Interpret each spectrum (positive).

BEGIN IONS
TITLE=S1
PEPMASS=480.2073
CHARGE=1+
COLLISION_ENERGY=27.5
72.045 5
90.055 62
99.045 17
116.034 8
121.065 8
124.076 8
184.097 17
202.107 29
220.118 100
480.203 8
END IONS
Ion formula probably C20H34NO12+.

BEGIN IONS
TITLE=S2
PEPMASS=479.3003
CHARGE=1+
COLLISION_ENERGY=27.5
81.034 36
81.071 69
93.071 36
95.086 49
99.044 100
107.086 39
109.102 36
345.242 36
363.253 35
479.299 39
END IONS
Assigned ions: 99.044 C5H7O2+, 95.086 C7H11+, 81.071 C6H9+. Ion formula C27H43O7+; adduct and structure open.

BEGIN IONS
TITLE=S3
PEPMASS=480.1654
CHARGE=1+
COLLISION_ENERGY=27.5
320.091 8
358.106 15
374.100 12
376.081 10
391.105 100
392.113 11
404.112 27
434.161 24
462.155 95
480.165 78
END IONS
Ion formula C26H26NO8+; adduct and structure open.

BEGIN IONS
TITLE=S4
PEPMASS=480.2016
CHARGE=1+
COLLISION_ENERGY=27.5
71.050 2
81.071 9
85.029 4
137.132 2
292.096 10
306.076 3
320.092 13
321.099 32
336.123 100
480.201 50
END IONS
Ion formula probably C27H30NO7+.

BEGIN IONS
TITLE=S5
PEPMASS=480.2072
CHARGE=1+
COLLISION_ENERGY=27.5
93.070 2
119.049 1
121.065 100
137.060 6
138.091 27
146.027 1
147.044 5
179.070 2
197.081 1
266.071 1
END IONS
Ion formula probably C20H34NO12+.

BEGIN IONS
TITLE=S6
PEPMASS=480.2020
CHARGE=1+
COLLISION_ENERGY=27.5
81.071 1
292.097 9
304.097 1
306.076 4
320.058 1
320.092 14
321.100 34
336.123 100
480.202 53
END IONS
Fragments: 336.123 C20H18NO4+, 320.092 C19H14NO4+. Ion formula probably C27H30NO7+.

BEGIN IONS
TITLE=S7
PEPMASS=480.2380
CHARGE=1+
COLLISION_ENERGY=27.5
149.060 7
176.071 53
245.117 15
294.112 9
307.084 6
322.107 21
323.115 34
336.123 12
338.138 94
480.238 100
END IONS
Fragments: 338.138 C20H20NO4+, 336.123 C20H18NO4+, 322.107 C19H16NO4+, 294.112 C18H16NO3+, 245.117 C15H17O3+, 176.071 C10H10NO2+. Ion formula C28H34NO6+; adduct and structure open.

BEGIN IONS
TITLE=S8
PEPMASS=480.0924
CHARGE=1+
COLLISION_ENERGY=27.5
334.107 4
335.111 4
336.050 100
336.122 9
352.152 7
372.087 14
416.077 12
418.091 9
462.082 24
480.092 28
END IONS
Fragments: 462.082 C24H16NO9+, 336.050 C18H10NO6+. Precursor ion composition C24H18NO10+; no structure assigned.

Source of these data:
Study organism: Coptis chinensis
Acquired on: Q Exactive
Data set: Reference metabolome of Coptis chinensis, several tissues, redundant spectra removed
